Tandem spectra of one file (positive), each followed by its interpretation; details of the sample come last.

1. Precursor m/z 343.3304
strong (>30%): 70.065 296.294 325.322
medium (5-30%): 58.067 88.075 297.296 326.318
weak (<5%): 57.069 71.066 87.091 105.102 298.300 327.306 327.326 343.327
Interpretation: Likely formula C20H42N2O2 ([M+H]+, ion C20H43N2O2+). (p = 0.91). Elutes at 2.3 min.
Peak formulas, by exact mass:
343.327: C20H43N2O2+ (precursor)
325.322: C20H41N2O+ loss of H2O
296.294: C19H38NO+ loss of CH5NO
105.102: C4H13N2O+
88.075: C4H10NO+
70.065: C4H8N+
58.067: C3H8N+

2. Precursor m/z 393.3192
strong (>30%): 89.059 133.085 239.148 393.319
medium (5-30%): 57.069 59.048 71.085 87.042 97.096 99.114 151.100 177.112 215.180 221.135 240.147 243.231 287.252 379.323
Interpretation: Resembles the [M+H]+ spectrum of Laureth-5 (CCCCCCCCCCCCOCCOCCOCCOCCOCCO, m/z 407.3367); the precursor differs by -CH2. 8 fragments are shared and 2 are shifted. Formula C21H44O6, [M+H]+. The formula is firmer than the structure. Elutes at 2.5 min.
Peak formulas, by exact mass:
393.319: C21H45O6+ (precursor)
239.148: C10H23O6+ loss of C11H22
71.085: C5H11+
57.069: C4H9+

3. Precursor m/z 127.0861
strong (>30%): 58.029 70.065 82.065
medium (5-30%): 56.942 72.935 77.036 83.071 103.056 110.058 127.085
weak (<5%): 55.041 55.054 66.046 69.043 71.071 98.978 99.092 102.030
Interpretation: Composition C6H11N2O+; not identified further. (p = 1.00). Elutes at 0.5 min.
Possible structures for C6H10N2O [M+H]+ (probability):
1,3,5,6,7,7a-hexahydropyrrolo[1,2-a]imidazol-2-one, O=C1CN2CCCC2N1 0.07
2,3,5,6,7,7a-hexahydropyrrolo[1,2-c]imidazol-1-one, O=C1NCN2CCCC12 0.03
not listed 0.90
Peak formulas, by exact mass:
127.085: C6H11N2O+ (precursor)
110.058: C6H8NO+ loss of NH3
82.065: C5H8N+ loss of CH3NO
70.065: C4H8N+ loss of C2H3NO
69.043: C3H5N2+ loss of C3H6O
58.029: C2H4NO+ loss of C4H7N

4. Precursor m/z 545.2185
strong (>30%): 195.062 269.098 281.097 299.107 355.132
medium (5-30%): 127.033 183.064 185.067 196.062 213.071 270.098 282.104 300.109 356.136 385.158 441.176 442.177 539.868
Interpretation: Likely formula C23H38O13 ([M+Na]+, ion C23H38NaO13+). Likely class: Carboxylic acids and derivatives. (p = 0.96). Elutes at 1.6 min.
Peak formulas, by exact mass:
441.176: C21H29O10+ loss of C2H9NaO3
355.132: C15H24NaO8+ loss of C8H14O5
195.062: C8H12NaO4+

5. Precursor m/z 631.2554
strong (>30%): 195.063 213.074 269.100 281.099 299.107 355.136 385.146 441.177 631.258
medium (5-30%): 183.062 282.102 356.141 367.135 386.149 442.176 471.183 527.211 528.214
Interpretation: Likely formula C27H44O15 ([M+Na]+, ion C27H44NaO15+). Likely class: Carboxylic acids and derivatives. (p = 0.99). Elutes at 1.7 min.
Possible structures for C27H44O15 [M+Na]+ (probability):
CC(O)CC(=O)OC(C)CC(=O)OC(C)CC(=O)OC(C)CC(=O)OC(C)CC(=O)OC(C)CC(=O)OCC(O)CO (in silico) 0.16
CC(O)CC(=O)OC(C)CC(=O)OC(C)CC(=O)OCC(O)COC(=O)CC(C)OC(=O)CC(C)OC(=O)CC(C)O 0.04
not listed 0.80
Peak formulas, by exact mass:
631.258: C27H44NaO15+ (precursor)
441.177: C21H29O10+ loss of C6H15NaO5
183.062: C7H12NaO4+

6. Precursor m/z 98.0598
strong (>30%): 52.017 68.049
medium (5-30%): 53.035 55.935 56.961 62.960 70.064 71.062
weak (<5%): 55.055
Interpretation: Composition C5H8NO+; not identified further. Possibly formed in the source. (p = 0.99). Elutes at 1.2 min.
Peak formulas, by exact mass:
70.064: C4H8N+ loss of CO
68.049: C4H6N+ loss of CH2O
52.017: C3H2N+ loss of C2H6O

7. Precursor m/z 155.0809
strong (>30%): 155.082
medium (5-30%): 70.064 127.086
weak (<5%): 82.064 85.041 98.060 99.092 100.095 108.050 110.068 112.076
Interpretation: [M+H]+ of C7H10N2O2: Cyclo-prolylglycine, O=C1NCC(=O)N2CCCC12, or an isomer much like it. Likely class: Carboxylic acids and derivatives. (p = 0.91). Elutes at 0.4 min.
Possible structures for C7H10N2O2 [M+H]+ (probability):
Cyclo-prolylglycine, O=C1NCC(=O)N2CCCC12 0.91
not listed 0.09
Peak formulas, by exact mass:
155.082: C7H11N2O2+ (precursor)
127.086: C6H11N2O+ loss of CO
112.076: C6H10NO+ loss of HNCO
99.092: C5H11N2+ loss of C2O2
98.060: C5H8NO+ loss of C2H3NO
85.041: C3H5N2O+ loss of C4H6O
82.064: C5H8N+ loss of C2H3NO2
70.064: C4H8N+ loss of C3H3NO2

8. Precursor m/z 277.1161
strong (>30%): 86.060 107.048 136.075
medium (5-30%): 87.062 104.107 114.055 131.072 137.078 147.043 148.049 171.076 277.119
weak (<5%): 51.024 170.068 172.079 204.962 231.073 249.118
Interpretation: Composition C14H17N2O4+; not identified further. Likely class: Carboxylic acids and derivatives. (p = 0.98). Elutes at 0.8 min.
Peak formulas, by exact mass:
277.119: C14H17N2O4+ (precursor)
171.076: C7H11N2O3+ loss of C7H6O
147.043: C9H7O2+ loss of C5H10N2O2
136.075: C8H10NO+ loss of C6H7NO3
114.055: C5H8NO2+ loss of C9H9NO2
107.048: C7H7O+ loss of C7H10N2O3
86.060: C4H8NO+ loss of C10H9NO3

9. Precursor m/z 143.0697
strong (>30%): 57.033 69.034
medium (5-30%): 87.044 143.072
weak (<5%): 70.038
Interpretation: Composition C7H11O3+; not identified further. (p = 1.00). Elutes at 1.6 min.
Possible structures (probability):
Glycidyl methacrylate, C=C(C)C(=O)OCC1CO1 as [M+H]+ 0.28
3,3-dihydroxypropyl (E)-but-2-enoate, CC=CC(=O)OCCC(O)O as [M+H-H2O]+ 0.06
1,3-dihydroxypropan-2-yl (Z)-but-2-enoate, CC=CC(=O)OC(CO)CO as [M+H-H2O]+ 0.05
2,3-dihydroxypropyl 2-methylprop-2-enoate, C=C(C)C(=O)OCC(O)CO as [M+H-H2O]+ 0.05
3,3-dihydroxypropyl 2-methylprop-2-enoate, C=C(C)C(=O)OCCC(O)O as [M+H-H2O]+ 0.05
not listed 0.51
Peak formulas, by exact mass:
87.044: C4H7O2+ loss of C3H4O
69.034: C4H5O+ loss of C3H6O2
57.033: C3H5O+ loss of C4H6O2

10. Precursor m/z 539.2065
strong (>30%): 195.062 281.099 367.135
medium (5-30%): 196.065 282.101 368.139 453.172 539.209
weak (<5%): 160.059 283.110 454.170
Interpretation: Composition C24H36NaO12+; not identified further. (p = 1.00). Elutes at 2.2 min.
Peak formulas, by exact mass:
539.209: C24H36NaO12+ (precursor)
195.062: C8H12NaO4+

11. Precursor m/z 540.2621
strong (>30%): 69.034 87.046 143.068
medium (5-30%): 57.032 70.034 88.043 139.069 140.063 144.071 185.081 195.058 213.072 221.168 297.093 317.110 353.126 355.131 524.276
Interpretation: Likely formula C23H38O13 ([M+NH4]+, ion C23H42NO13+). Likely class: Carboxylic acids and derivatives. Another ion of the same compound would help confirm this. (p = 0.92). Elutes at 1.6 min.
Peak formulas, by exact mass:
297.093: C21H13O2+
185.081: C9H13O4+
143.068: C7H11O3+
69.034: C4H5O+
57.032: C3H5O+

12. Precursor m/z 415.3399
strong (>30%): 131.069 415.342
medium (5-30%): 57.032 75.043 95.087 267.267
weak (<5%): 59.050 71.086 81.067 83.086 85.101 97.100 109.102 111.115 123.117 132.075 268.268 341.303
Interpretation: Composition C24H47O5+; not identified further. Likely class: Glycerolipids. (p = 0.99). Elutes at 2.8 min.
Peak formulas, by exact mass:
415.342: C24H47O5+ (precursor)
341.303: C21H41O3+ loss of C3H6O2
267.267: C18H35O+ loss of C6H12O4
131.069: C6H11O3+
123.117: C9H15+
111.115: C8H15+
109.102: C8H13+
97.100: C7H13+
95.087: C7H11+
85.101: C6H13+
83.086: C6H11+
75.043: C3H7O2+
71.086: C5H11+
59.050: C3H7O+
57.032: C3H5O+

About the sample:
Source: Antarctic bacteria
Acquired on: Agilent QTOF
Medium: CGA
Treatment: untreated control
Dataset: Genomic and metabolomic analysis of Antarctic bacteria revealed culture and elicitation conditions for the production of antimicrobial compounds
Keywords: Metabolome, Antarctic, Bacteria
